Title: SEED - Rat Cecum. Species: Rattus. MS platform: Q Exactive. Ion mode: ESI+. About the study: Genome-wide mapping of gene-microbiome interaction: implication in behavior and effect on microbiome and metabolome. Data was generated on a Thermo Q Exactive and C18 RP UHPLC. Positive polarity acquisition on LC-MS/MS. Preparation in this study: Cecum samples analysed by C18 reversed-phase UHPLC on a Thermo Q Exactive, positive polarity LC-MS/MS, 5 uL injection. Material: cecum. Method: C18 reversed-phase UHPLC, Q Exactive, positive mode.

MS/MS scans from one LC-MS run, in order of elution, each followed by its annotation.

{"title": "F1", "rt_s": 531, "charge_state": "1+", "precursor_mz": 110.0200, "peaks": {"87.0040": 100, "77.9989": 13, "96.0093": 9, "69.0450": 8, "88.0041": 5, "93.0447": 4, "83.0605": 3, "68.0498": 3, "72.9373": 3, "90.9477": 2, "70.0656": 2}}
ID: Unassigned.

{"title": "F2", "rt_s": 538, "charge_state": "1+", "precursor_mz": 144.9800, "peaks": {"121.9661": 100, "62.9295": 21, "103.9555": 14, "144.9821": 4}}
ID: No confident match or formula.

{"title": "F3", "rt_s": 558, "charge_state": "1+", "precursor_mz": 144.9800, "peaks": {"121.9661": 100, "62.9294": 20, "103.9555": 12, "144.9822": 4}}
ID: Unassigned.

{"title": "F4", "rt_s": 563, "charge_state": "1+", "precursor_mz": 201.1385, "peaks": {"201.1383": [100, "C13H17N2+ precursor"], "172.0990": [2, "C11H12N2+•"], "186.1145": [1, "C12H14N2+•"], "58.0694": 1, "55.9812": 1}}
ID: Likely formula C13H16N2 ([M+H]+, ion C13H17N2+).

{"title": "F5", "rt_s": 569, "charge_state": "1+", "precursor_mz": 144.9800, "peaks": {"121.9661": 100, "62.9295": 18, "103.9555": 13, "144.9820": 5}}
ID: No annotation.

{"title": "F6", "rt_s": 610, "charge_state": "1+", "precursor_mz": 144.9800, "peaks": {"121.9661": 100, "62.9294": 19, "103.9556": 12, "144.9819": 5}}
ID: No confident match or formula.

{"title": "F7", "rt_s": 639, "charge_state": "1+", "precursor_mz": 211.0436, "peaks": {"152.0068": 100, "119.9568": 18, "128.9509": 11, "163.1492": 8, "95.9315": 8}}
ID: No confident match or formula.

{"title": "F8", "rt_s": 703, "charge_state": "1+", "precursor_mz": 126.0661, "peaks": {"126.0662": [100, "C5H8N3O+ precursor"], "84.0557": [6, "C3H6N3+ (C2H2O lost)"], "84.0446": [6, "C4H6NO+ (CH2N2 lost)"], "85.0397": [5, "C3H5N2O+ (C2H3N lost)"], "59.0608": [3, "C2H7N2+ (C3HNO lost)"], "83.0603": [3, "C4H7N2+ (HNCO lost)"], "85.0510": 2, "84.0811": 1, "116.9720": 1, "85.0760": 1, "97.0759": 1, "56.0497": [1, "C3H6N+ (C2H2N2O lost)"], "86.0603": [1, "C4H8NO+ (CN2 lost)"], "69.0337": [1, "C4H5O+ (CH3N3 lost)"], "70.0007": 1, "57.9353": 1, "68.0499": [1, "C4H6N+ (CH2N2O lost)"]}}
ID: The ion is C5H8N3O+.

{"title": "F9", "rt_s": 705, "charge_state": "1+", "precursor_mz": 113.0708, "peaks": {"113.0709": [100, "C5H9N2O+ precursor"], "69.0450": [46, "C3H5N2+ (C2H4O lost)"], "59.0608": [12, "C2H7N2+ (C3H2O lost)"], "83.0605": [10, "C4H7N2+ (CH2O lost)"], "70.0654": [7, "C4H8N+ (HNCO lost)"], "72.9375": 3, "96.0808": 3, "55.0182": [3, "C3H3O+ (C2H6N2 lost)"], "71.0608": [3, "C3H7N2+ (C2H2O lost)"], "96.0444": [3, "C5H6NO+ (NH3 lost)"], "72.0443": [2, "C3H6NO+ (C2H3N lost)"], "72.0810": 2, "69.0701": 2, "54.0345": 2, "65.0548": 1}}
ID: Likely formula C5H8N2O ([M+H]+, ion C5H9N2O+).
Chance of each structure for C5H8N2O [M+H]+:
  OCCn1ccnc1: 0.17
  none of these: 0.83

{"title": "F10", "rt_s": 706, "charge_state": "1+", "precursor_mz": 125.0708, "peaks": {"125.0710": [100, "C6H9N2O+ precursor"], "84.0444": [40, "C4H6NO+ (C2H3N lost)"], "83.0604": [15, "C4H7N2+ (C2H2O lost)"], "84.0555": 10, "107.0603": [6, "C6H7N2+ (H2O lost)"], "56.0499": 1, "84.0807": 1, "97.0760": 1, "59.0607": 1, "85.0474": 1}}
ID: The ion is C6H9N2O+. Class: Diazines.

{"title": "F11", "rt_s": 708, "charge_state": "1+", "precursor_mz": 189.1132, "peaks": {"189.1135": [100, "C10H13N4+ precursor"], "172.0867": [27, "C10H10N3+ (NH3 lost)"], "148.0867": [16, "C8H10N3+ (C2H3N lost)"], "107.0603": [6, "C6H7N2+ (C4H6N2 lost)"], "149.0825": [5, "C7H9N4+ (C3H4 lost)"], "123.9637": 4, "149.0708": 4, "147.0919": [4, "C9H11N2+ (CH2N2 lost)"], "173.0823": [4, "C9H9N4+ (CH4 lost)"], "108.0552": [2, "C5H6N3+ (C5H7N lost)"], "171.0919": 2, "165.9866": 1, "149.1080": [1, "C9H13N2+ (CN2 lost)"], "173.1068": 1, "149.0941": 1, "150.1151": 1, "80.0495": 1, "124.9676": 1, "106.9046": 1, "149.1200": 1, "131.0601": 1, "162.1021": 1}}
ID: The ion is C10H13N4+.

{"title": "F12", "rt_s": 708, "charge_state": "1+", "precursor_mz": 165.1134, "peaks": {"165.1135": [100, "C8H13N4+ precursor"], "83.0605": [75, "C4H7N2+ (C4H6N2 lost)"], "148.0868": [72, "C8H10N3+ (NH3 lost)"], "124.0869": [25, "C6H10N3+ (C2H3N lost)"], "125.0821": [15, "C5H9N4+ (C3H4 lost)"], "107.0603": [15, "C6H7N2+ (C2H6N2 lost)"], "142.9668": 8, "147.0916": 5, "123.0916": [5, "C7H11N2+ (CH2N2 lost)"], "66.0341": [4, "C4H4N+ (C4H9N3 lost)"], "149.0821": [4, "C7H9N4+ (CH4 lost)"], "125.0711": 3, "149.0910": 2, "84.0636": 2}}
ID: The ion is C8H13N4+.

{"title": "F13", "rt_s": 709, "charge_state": "1+", "precursor_mz": 176.1200, "peaks": {"176.1181": [100, "C10H14N3+ precursor"], "135.0915": [7, "C8H11N2+ (C2H3N lost)"], "136.0869": [5, "C7H10N3+ (C3H4 lost)"], "161.0942": [3, "C9H11N3+•"], "134.0961": [3, "C9H12N+ (CH2N2 lost)"], "159.0922": [3, "C10H11N2+ (NH3 lost)"], "134.0711": [3, "C7H8N3+ (C3H6 lost)"], "148.0871": [2, "C8H10N3+ (C2H4 lost)"], "136.0990": [2, "C8H12N2+•"], "137.0946": [2, "C7H11N3+•"], "95.0601": [2, "C5H7N2+ (C5H7N lost)"], "107.0602": [2, "C6H7N2+ (C4H7N lost)"], "160.0869": [2, "C9H10N3+ (CH4 lost)"], "149.1070": [1, "C9H13N2+ (HCN lost)"], "135.0663": 1, "94.0649": [1, "C6H8N+ (C4H6N2 lost)"], "107.9668": 1, "109.0761": [1, "C6H9N2+ (C4H5N lost)"], "158.0714": 1, "153.9794": 1, "133.0755": [1, "C8H9N2+ (C2H5N lost)"], "132.0810": [1, "C9H10N+ (CH4N2 lost)"]}}
ID: The ion is C10H14N3+.

{"title": "F14", "rt_s": 709, "charge_state": "1+", "precursor_mz": 262.1797, "peaks": {"262.1798": [100, "C16H24NO2+ precursor"], "58.0656": [22, "C3H8N+"], "57.0704": [7, "C4H9+"], "189.0904": [6, "C12H13O2+ (C4H11N lost)"], "245.1536": [2, "C16H21O2+ (NH3 lost)"], "217.1593": [2, "C15H21O+ (CH3NO lost)"], "206.1174": [1, "C12H16NO2+ (C4H8 lost)"], "165.0908": [1, "C10H13O2+ (C6H11N lost)"], "164.1073": [1, "C10H14NO+ (C6H10O lost)"], "149.0604": [1, "C9H9O2+"], "161.0957": [1, "C11H13O+"], "90.9763": 1, "114.0708": 1, "99.1294": 1}}
ID: The ion is C16H24NO2+.
